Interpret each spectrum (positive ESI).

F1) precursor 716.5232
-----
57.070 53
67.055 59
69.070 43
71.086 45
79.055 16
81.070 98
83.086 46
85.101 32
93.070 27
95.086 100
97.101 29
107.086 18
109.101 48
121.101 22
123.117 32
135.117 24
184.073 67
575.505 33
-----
The ion is C39H75NO8P+. RT 384 s.
Peak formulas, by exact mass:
m/z 57.070 C4H9+
m/z 67.055 C5H7+
m/z 69.070 C5H9+
m/z 71.086 C5H11+
m/z 79.055 C6H7+
m/z 81.070 C6H9+
m/z 83.086 C6H11+
m/z 85.101 C6H13+
m/z 93.070 C7H9+
m/z 95.086 C7H11+
m/z 97.101 C7H13+
m/z 107.086 C8H11+
m/z 109.101 C8H13+
m/z 121.101 C9H13+
m/z 123.117 C9H15+
m/z 135.117 C10H15+
m/z 184.073 C5H15NO4P+
m/z 575.505 C37H67O4+

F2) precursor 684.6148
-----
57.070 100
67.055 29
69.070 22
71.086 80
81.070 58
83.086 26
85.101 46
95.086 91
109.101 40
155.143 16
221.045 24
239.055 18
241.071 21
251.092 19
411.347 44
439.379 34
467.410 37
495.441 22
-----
triacylglycerol; TG 38:0; C41H78O6; [M+NH4]+. Sum composition; the individual chains are not resolved. RT 428 s.
Peak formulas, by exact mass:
m/z 57.070 C4H9+
m/z 67.055 C5H7+
m/z 69.070 C5H9+
m/z 71.086 C5H11+
m/z 81.070 C6H9+
m/z 83.086 C6H11+
m/z 85.101 C6H13+
m/z 95.086 C7H11+
m/z 109.101 C8H13+
m/z 155.143 C10H19O+
m/z 411.347 C25H47O4+
m/z 439.379 C27H51O4+
m/z 467.410 C29H55O4+
m/z 495.441 C31H59O4+

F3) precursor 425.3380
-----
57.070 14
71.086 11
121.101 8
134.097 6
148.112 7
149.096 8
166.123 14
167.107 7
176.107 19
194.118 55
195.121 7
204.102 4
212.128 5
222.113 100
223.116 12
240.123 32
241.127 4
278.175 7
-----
Likely formula C24H41NO4 ([M+NH4]+, ion C24H45N2O4+). RT 390 s.
Peak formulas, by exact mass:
m/z 57.070 C4H9+
m/z 71.086 C5H11+
m/z 121.101 C9H13+
m/z 134.097 C9H12N+
m/z 148.112 C10H14N+
m/z 149.096 C10H13O+
m/z 166.123 C10H16NO+
m/z 167.107 C10H15O2+
m/z 176.107 C11H14NO+
m/z 194.118 C11H16NO2+
m/z 212.128 C11H18NO3+
m/z 222.113 C12H16NO3+
m/z 240.123 C12H18NO4+

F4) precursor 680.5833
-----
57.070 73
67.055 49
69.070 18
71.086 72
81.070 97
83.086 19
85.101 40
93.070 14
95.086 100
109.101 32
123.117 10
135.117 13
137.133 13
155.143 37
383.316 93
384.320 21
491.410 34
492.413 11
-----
Level 3: TG 38:2 | C41H74O6 | [M+NH4]+. RT 427 s.
Peak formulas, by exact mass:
m/z 57.070 C4H9+
m/z 67.055 C5H7+
m/z 69.070 C5H9+
m/z 71.086 C5H11+
m/z 81.070 C6H9+
m/z 83.086 C6H11+
m/z 85.101 C6H13+
m/z 93.070 C7H9+
m/z 95.086 C7H11+
m/z 109.101 C8H13+
m/z 123.117 C9H15+
m/z 135.117 C10H15+
m/z 137.133 C10H17+
m/z 155.143 C10H19O+
m/z 383.316 C23H43O4+
m/z 491.410 C31H55O4+

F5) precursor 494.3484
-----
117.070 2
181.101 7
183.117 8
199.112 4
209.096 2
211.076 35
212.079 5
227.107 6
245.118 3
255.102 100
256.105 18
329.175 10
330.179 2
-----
Likely formula C28H44O6 ([M+NH4]+, ion C28H48NO6+). RT 410 s.
Peak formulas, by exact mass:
m/z 181.101 C14H13+
m/z 183.117 C14H15+
m/z 211.076 C14H11O2+
m/z 227.107 C15H15O2+
m/z 255.102 C16H15O3+

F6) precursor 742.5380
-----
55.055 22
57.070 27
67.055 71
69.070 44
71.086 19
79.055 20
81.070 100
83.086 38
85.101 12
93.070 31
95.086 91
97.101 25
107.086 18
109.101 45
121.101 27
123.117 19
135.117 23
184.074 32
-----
The ion is C41H77NO8P+. Likely class: Glycerophospholipids. RT 402 s.
Peak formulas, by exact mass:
m/z 55.055 C4H7+
m/z 57.070 C4H9+
m/z 67.055 C5H7+
m/z 69.070 C5H9+
m/z 71.086 C5H11+
m/z 79.055 C6H7+
m/z 81.070 C6H9+
m/z 83.086 C6H11+
m/z 85.101 C6H13+
m/z 93.070 C7H9+
m/z 95.086 C7H11+
m/z 97.101 C7H13+
m/z 107.086 C8H11+
m/z 109.101 C8H13+
m/z 121.101 C9H13+
m/z 123.117 C9H15+
m/z 135.117 C10H15+
m/z 184.074 C5H15NO4P+

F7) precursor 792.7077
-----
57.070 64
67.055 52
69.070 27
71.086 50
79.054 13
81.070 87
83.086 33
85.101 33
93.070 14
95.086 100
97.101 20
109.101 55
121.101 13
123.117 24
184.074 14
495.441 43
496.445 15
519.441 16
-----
triacylglycerol; TG 46:2; C49H90O6; [M+NH4]+. RT 415 s.
Peak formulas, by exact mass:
m/z 57.070 C4H9+
m/z 67.055 C5H7+
m/z 69.070 C5H9+
m/z 71.086 C5H11+
m/z 79.054 C6H7+
m/z 81.070 C6H9+
m/z 83.086 C6H11+
m/z 85.101 C6H13+
m/z 93.070 C7H9+
m/z 95.086 C7H11+
m/z 97.101 C7H13+
m/z 109.101 C8H13+
m/z 121.101 C9H13+
m/z 123.117 C9H15+
m/z 495.441 C31H59O4+
m/z 519.441 C33H59O4+

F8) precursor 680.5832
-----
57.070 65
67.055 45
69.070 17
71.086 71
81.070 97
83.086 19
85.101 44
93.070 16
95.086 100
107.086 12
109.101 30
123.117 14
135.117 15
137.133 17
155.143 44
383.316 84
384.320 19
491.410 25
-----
[M+NH4]+ of TG 38:2, C41H74O6 (rule-based lipid annotation). RT 416 s.
Peak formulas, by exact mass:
m/z 57.070 C4H9+
m/z 67.055 C5H7+
m/z 69.070 C5H9+
m/z 71.086 C5H11+
m/z 81.070 C6H9+
m/z 83.086 C6H11+
m/z 85.101 C6H13+
m/z 93.070 C7H9+
m/z 95.086 C7H11+
m/z 107.086 C8H11+
m/z 109.101 C8H13+
m/z 123.117 C9H15+
m/z 135.117 C10H15+
m/z 137.133 C10H17+
m/z 155.143 C10H19O+
m/z 383.316 C23H43O4+
m/z 491.410 C31H55O4+

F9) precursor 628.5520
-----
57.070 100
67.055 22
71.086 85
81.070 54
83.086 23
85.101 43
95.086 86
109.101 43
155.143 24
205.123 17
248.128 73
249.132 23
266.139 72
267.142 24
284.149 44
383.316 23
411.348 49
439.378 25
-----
The ion is C37H74NO6+. Likely class: Glycerolipids. RT 421 s.
Peak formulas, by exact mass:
m/z 57.070 C4H9+
m/z 67.055 C5H7+
m/z 71.086 C5H11+
m/z 81.070 C6H9+
m/z 83.086 C6H11+
m/z 85.101 C6H13+
m/z 95.086 C7H11+
m/z 109.101 C8H13+
m/z 155.143 C10H19O+
m/z 205.123 C13H17O2+
m/z 383.316 C23H43O4+
m/z 411.348 C25H47O4+
m/z 439.378 C27H51O4+

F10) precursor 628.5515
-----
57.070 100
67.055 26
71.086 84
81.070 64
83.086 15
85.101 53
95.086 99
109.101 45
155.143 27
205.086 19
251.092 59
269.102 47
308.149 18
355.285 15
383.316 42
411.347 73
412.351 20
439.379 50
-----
triacylglycerol; TG 34:0; C37H70O6; [M+NH4]+. RT 400 s.
Peak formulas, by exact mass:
m/z 57.070 C4H9+
m/z 67.055 C5H7+
m/z 71.086 C5H11+
m/z 81.070 C6H9+
m/z 83.086 C6H11+
m/z 85.101 C6H13+
m/z 95.086 C7H11+
m/z 109.101 C8H13+
m/z 155.143 C10H19O+
m/z 205.086 C12H13O3+
m/z 355.285 C21H39O4+
m/z 383.316 C23H43O4+
m/z 411.347 C25H47O4+
m/z 439.379 C27H51O4+

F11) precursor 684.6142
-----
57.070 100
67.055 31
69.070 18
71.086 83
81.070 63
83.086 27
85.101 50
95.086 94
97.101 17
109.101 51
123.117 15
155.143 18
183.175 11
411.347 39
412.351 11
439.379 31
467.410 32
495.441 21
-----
[M+NH4]+ of TG 38:0, C41H78O6 (rule-based lipid annotation). RT 385 s.
Peak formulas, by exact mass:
m/z 57.070 C4H9+
m/z 67.055 C5H7+
m/z 69.070 C5H9+
m/z 71.086 C5H11+
m/z 81.070 C6H9+
m/z 83.086 C6H11+
m/z 85.101 C6H13+
m/z 95.086 C7H11+
m/z 97.101 C7H13+
m/z 109.101 C8H13+
m/z 123.117 C9H15+
m/z 155.143 C10H19O+
m/z 183.175 C12H23O+
m/z 411.347 C25H47O4+
m/z 439.379 C27H51O4+
m/z 467.410 C29H55O4+
m/z 495.441 C31H59O4+

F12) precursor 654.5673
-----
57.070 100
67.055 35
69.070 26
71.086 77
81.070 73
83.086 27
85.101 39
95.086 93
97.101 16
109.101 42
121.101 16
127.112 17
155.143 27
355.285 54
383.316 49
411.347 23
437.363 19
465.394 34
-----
Lipid: TG 36:1 (C39H72O6, [M+NH4]+). RT 399 s.
Peak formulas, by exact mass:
m/z 57.070 C4H9+
m/z 67.055 C5H7+
m/z 69.070 C5H9+
m/z 71.086 C5H11+
m/z 81.070 C6H9+
m/z 83.086 C6H11+
m/z 85.101 C6H13+
m/z 95.086 C7H11+
m/z 97.101 C7H13+
m/z 109.101 C8H13+
m/z 121.101 C9H13+
m/z 127.112 C8H15O+
m/z 155.143 C10H19O+
m/z 355.285 C21H39O4+
m/z 383.316 C23H43O4+
m/z 411.347 C25H47O4+
m/z 437.363 C27H49O4+
m/z 465.394 C29H53O4+

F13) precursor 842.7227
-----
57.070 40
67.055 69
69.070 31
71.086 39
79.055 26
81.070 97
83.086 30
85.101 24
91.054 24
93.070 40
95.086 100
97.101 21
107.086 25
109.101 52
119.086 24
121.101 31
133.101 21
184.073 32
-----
Formula only (level 4): ion C53H96NO6+; adduct uncertain. RT 408 s.
Peak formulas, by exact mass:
m/z 57.070 C4H9+
m/z 67.055 C5H7+
m/z 69.070 C5H9+
m/z 71.086 C5H11+
m/z 79.055 C6H7+
m/z 81.070 C6H9+
m/z 83.086 C6H11+
m/z 85.101 C6H13+
m/z 91.054 C7H7+
m/z 93.070 C7H9+
m/z 95.086 C7H11+
m/z 97.101 C7H13+
m/z 107.086 C8H11+
m/z 109.101 C8H13+
m/z 119.086 C9H11+
m/z 121.101 C9H13+
m/z 133.101 C10H13+
m/z 184.073 C9H12O4+•

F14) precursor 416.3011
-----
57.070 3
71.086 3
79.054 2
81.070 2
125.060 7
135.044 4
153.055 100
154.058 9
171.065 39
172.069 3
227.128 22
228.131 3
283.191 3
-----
The ion is C22H42NO6+. Likely class: Carboxylic acids and derivatives. RT 387 s.
Peak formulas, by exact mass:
m/z 125.060 C7H9O2+
m/z 153.055 C8H9O3+
m/z 171.065 C8H11O4+
m/z 227.128 C12H19O4+

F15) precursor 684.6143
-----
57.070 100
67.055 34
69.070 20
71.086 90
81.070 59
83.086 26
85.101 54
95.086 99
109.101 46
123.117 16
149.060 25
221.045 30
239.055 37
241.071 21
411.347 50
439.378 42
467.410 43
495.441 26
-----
Lipid: TG 38:0 (C41H78O6, [M+NH4]+). Only the total of carbons and double bonds is known. RT 417 s.
Peak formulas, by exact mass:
m/z 57.070 C4H9+
m/z 67.055 C5H7+
m/z 69.070 C5H9+
m/z 71.086 C5H11+
m/z 81.070 C6H9+
m/z 83.086 C6H11+
m/z 85.101 C6H13+
m/z 95.086 C7H11+
m/z 109.101 C8H13+
m/z 123.117 C9H15+
m/z 149.060 C9H9O2+
m/z 411.347 C25H47O4+
m/z 439.378 C27H51O4+
m/z 467.410 C29H55O4+
m/z 495.441 C31H59O4+

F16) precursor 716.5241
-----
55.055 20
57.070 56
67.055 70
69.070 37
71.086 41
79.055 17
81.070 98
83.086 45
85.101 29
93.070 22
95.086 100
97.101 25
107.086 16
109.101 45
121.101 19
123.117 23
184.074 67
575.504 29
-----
The ion is C39H75NO8P+. RT 395 s.
Peak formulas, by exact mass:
m/z 55.055 C4H7+
m/z 57.070 C4H9+
m/z 67.055 C5H7+
m/z 69.070 C5H9+
m/z 71.086 C5H11+
m/z 79.055 C6H7+
m/z 81.070 C6H9+
m/z 83.086 C6H11+
m/z 85.101 C6H13+
m/z 93.070 C7H9+
m/z 95.086 C7H11+
m/z 97.101 C7H13+
m/z 107.086 C8H11+
m/z 109.101 C8H13+
m/z 121.101 C9H13+
m/z 123.117 C9H15+
m/z 184.074 C5H15NO4P+
m/z 575.504 C37H67O4+

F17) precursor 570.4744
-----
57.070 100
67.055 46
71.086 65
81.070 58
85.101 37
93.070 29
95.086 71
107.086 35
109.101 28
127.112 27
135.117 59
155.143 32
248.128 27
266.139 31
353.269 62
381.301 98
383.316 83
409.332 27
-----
The ion is C33H64NO6+. Likely class: Glycerolipids. RT 393 s.
Peak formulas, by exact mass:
m/z 57.070 C4H9+
m/z 67.055 C5H7+
m/z 71.086 C5H11+
m/z 81.070 C6H9+
m/z 85.101 C6H13+
m/z 93.070 C7H9+
m/z 95.086 C7H11+
m/z 107.086 C8H11+
m/z 109.101 C8H13+
m/z 127.112 C8H15O+
m/z 135.117 C10H15+
m/z 155.143 C10H19O+
m/z 248.128 C14H18NO3+
m/z 266.139 C14H20NO4+
m/z 353.269 C21H37O4+
m/z 381.301 C23H41O4+
m/z 383.316 C23H43O4+
m/z 409.332 C25H45O4+

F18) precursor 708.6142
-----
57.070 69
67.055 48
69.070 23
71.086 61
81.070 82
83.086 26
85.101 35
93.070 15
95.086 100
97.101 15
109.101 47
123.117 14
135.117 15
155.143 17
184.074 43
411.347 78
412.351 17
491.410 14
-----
[M+NH4]+ of TG 40:2, C43H78O6 (rule-based lipid annotation). Only the total of carbons and double bonds is known. RT 413 s.
Peak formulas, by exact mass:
m/z 57.070 C4H9+
m/z 67.055 C5H7+
m/z 69.070 C5H9+
m/z 71.086 C5H11+
m/z 81.070 C6H9+
m/z 83.086 C6H11+
m/z 85.101 C6H13+
m/z 93.070 C7H9+
m/z 95.086 C7H11+
m/z 97.101 C7H13+
m/z 109.101 C8H13+
m/z 123.117 C9H15+
m/z 135.117 C10H15+
m/z 155.143 C10H19O+
m/z 411.347 C25H47O4+
m/z 491.410 C31H55O4+

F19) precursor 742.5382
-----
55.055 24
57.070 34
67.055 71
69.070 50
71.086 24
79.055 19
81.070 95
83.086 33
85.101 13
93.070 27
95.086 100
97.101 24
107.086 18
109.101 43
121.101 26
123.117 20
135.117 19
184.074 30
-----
The ion is C41H77NO8P+. RT 391 s.
Peak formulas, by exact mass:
m/z 55.055 C4H7+
m/z 57.070 C4H9+
m/z 67.055 C5H7+
m/z 69.070 C5H9+
m/z 71.086 C5H11+
m/z 79.055 C6H7+
m/z 81.070 C6H9+
m/z 83.086 C6H11+
m/z 85.101 C6H13+
m/z 93.070 C7H9+
m/z 95.086 C7H11+
m/z 97.101 C7H13+
m/z 107.086 C8H11+
m/z 109.101 C8H13+
m/z 121.101 C9H13+
m/z 123.117 C9H15+
m/z 135.117 C10H15+
m/z 184.074 C5H15NO4P+

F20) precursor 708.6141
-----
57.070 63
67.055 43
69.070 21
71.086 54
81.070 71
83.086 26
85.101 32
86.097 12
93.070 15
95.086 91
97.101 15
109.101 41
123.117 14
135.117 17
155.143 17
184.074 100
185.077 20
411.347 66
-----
Formula only (level 4): ion C43H82NO6+; adduct uncertain. RT 403 s.
Peak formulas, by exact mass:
m/z 57.070 C4H9+
m/z 67.055 C5H7+
m/z 69.070 C5H9+
m/z 71.086 C5H11+
m/z 81.070 C6H9+
m/z 83.086 C6H11+
m/z 85.101 C6H13+
m/z 93.070 C7H9+
m/z 95.086 C7H11+
m/z 97.101 C7H13+
m/z 109.101 C8H13+
m/z 123.117 C9H15+
m/z 135.117 C10H15+
m/z 155.143 C10H19O+
m/z 184.074 C9H12O4+•
m/z 411.347 C25H47O4+

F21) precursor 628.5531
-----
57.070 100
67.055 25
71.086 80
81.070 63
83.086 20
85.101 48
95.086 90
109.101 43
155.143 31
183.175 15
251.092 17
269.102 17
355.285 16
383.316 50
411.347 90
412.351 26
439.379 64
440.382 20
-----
Level 3: TG 34:0 | C37H70O6 | [M+NH4]+. Sum composition; the individual chains are not resolved. RT 389 s.
Peak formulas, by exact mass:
m/z 57.070 C4H9+
m/z 67.055 C5H7+
m/z 71.086 C5H11+
m/z 81.070 C6H9+
m/z 83.086 C6H11+
m/z 85.101 C6H13+
m/z 95.086 C7H11+
m/z 109.101 C8H13+
m/z 155.143 C10H19O+
m/z 183.175 C12H23O+
m/z 355.285 C21H39O4+
m/z 383.316 C23H43O4+
m/z 411.347 C25H47O4+
m/z 439.379 C27H51O4+

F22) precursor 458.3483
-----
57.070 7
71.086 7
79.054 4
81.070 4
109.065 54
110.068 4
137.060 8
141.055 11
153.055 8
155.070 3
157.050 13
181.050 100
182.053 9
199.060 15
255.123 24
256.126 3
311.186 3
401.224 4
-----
The ion is C25H48NO6+. RT 412 s.
Peak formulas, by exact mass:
m/z 57.070 C4H9+
m/z 71.086 C5H11+
m/z 81.070 C6H9+
m/z 109.065 C7H9O+
m/z 137.060 C8H9O2+
m/z 141.055 C7H9O3+
m/z 153.055 C8H9O3+
m/z 157.050 C7H9O4+
m/z 181.050 C9H9O4+
m/z 199.060 C9H11O5+

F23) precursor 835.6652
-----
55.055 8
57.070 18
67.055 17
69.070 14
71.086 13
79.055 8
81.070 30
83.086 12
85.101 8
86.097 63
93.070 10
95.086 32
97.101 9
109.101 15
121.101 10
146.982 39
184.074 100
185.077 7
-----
The ion is C47H93N2NaO6P+. This ion alone may not settle the call. RT 390 s.
Peak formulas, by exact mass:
m/z 55.055 C4H7+
m/z 57.070 C4H9+
m/z 67.055 C5H7+
m/z 69.070 C5H9+
m/z 71.086 C5H11+
m/z 79.055 C6H7+
m/z 81.070 C6H9+
m/z 83.086 C6H11+
m/z 85.101 C6H13+
m/z 86.097 C5H12N+
m/z 93.070 C7H9+
m/z 95.086 C7H11+
m/z 97.101 C7H13+
m/z 109.101 C8H13+
m/z 121.101 C9H13+
m/z 146.982 C2H5NaO4P+

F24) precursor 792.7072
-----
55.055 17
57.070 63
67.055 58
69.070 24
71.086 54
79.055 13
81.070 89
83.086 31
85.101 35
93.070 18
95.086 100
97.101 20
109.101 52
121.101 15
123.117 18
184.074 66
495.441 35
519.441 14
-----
[M+NH4]+ of TG 46:2, C49H90O6 (rule-based lipid annotation). RT 393 s.
Peak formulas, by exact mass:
m/z 55.055 C4H7+
m/z 57.070 C4H9+
m/z 67.055 C5H7+
m/z 69.070 C5H9+
m/z 71.086 C5H11+
m/z 79.055 C6H7+
m/z 81.070 C6H9+
m/z 83.086 C6H11+
m/z 85.101 C6H13+
m/z 93.070 C7H9+
m/z 95.086 C7H11+
m/z 97.101 C7H13+
m/z 109.101 C8H13+
m/z 121.101 C9H13+
m/z 123.117 C9H15+
m/z 495.441 C31H59O4+
m/z 519.441 C33H59O4+

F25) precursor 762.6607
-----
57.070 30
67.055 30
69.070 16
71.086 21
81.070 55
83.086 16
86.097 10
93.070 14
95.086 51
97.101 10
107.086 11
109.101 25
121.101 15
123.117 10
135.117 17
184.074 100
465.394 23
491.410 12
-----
Level 3: TG 44:3 | C47H84O6 | [M+NH4]+. RT 430 s.
Peak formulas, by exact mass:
m/z 57.070 C4H9+
m/z 67.055 C5H7+
m/z 69.070 C5H9+
m/z 71.086 C5H11+
m/z 81.070 C6H9+
m/z 83.086 C6H11+
m/z 93.070 C7H9+
m/z 95.086 C7H11+
m/z 97.101 C7H13+
m/z 107.086 C8H11+
m/z 109.101 C8H13+
m/z 121.101 C9H13+
m/z 123.117 C9H15+
m/z 135.117 C10H15+
m/z 465.394 C29H53O4+
m/z 491.410 C31H55O4+

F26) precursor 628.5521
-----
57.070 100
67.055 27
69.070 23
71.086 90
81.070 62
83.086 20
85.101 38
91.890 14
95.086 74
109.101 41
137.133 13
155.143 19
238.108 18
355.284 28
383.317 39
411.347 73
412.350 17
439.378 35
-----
Lipid: TG 34:0 (C37H70O6, [M+NH4]+). Only the total of carbons and double bonds is known. RT 432 s.
Peak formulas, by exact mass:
m/z 57.070 C4H9+
m/z 67.055 C5H7+
m/z 69.070 C5H9+
m/z 71.086 C5H11+
m/z 81.070 C6H9+
m/z 83.086 C6H11+
m/z 85.101 C6H13+
m/z 95.086 C7H11+
m/z 109.101 C8H13+
m/z 137.133 C10H17+
m/z 155.143 C10H19O+
m/z 355.284 C21H39O4+
m/z 383.317 C23H43O4+
m/z 411.347 C25H47O4+
m/z 439.378 C27H51O4+

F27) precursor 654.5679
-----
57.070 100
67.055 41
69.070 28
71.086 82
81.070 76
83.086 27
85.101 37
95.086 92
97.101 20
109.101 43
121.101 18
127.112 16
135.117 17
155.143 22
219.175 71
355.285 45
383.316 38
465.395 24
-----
Lipid: TG 36:1 (C39H72O6, [M+NH4]+). RT 410 s.
Peak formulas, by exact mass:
m/z 57.070 C4H9+
m/z 67.055 C5H7+
m/z 69.070 C5H9+
m/z 71.086 C5H11+
m/z 81.070 C6H9+
m/z 83.086 C6H11+
m/z 85.101 C6H13+
m/z 95.086 C7H11+
m/z 97.101 C7H13+
m/z 109.101 C8H13+
m/z 121.101 C9H13+
m/z 127.112 C8H15O+
m/z 135.117 C10H15+
m/z 155.143 C10H19O+
m/z 219.175 C15H23O+
m/z 355.285 C21H39O4+
m/z 383.316 C23H43O4+
m/z 465.395 C29H53O4+

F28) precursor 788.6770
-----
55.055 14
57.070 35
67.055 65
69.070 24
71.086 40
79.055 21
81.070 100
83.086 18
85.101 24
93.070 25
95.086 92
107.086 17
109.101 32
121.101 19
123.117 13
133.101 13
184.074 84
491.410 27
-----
Level 4: C49H90NO6+. RT 415 s.
Peak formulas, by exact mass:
m/z 55.055 C4H7+
m/z 57.070 C4H9+
m/z 67.055 C5H7+
m/z 69.070 C5H9+
m/z 71.086 C5H11+
m/z 79.055 C6H7+
m/z 81.070 C6H9+
m/z 83.086 C6H11+
m/z 85.101 C6H13+
m/z 93.070 C7H9+
m/z 95.086 C7H11+
m/z 107.086 C8H11+
m/z 109.101 C8H13+
m/z 121.101 C9H13+
m/z 123.117 C9H15+
m/z 133.101 C10H13+
m/z 184.074 C9H12O4+•
m/z 491.410 C31H55O4+

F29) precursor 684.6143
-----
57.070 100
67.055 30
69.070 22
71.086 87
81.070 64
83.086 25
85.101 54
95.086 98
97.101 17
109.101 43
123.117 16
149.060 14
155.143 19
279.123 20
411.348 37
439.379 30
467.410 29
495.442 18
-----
[M+NH4]+ of TG 38:0, C41H78O6 (rule-based lipid annotation). RT 407 s.
Peak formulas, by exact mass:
m/z 57.070 C4H9+
m/z 67.055 C5H7+
m/z 69.070 C5H9+
m/z 71.086 C5H11+
m/z 81.070 C6H9+
m/z 83.086 C6H11+
m/z 85.101 C6H13+
m/z 95.086 C7H11+
m/z 97.101 C7H13+
m/z 109.101 C8H13+
m/z 123.117 C9H15+
m/z 149.060 C9H9O2+
m/z 155.143 C10H19O+
m/z 411.348 C25H47O4+
m/z 439.379 C27H51O4+
m/z 467.410 C29H55O4+
m/z 495.442 C31H59O4+

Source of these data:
Sample origin: Mus musculus
MS platform: Q Exactive
Preparation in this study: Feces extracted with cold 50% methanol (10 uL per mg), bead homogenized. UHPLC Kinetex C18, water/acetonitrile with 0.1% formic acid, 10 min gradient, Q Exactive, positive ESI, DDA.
Method: C18 positive mode DDA Q Exactive
Title: Maternal Infant Mouse Antibiotics
MassIVE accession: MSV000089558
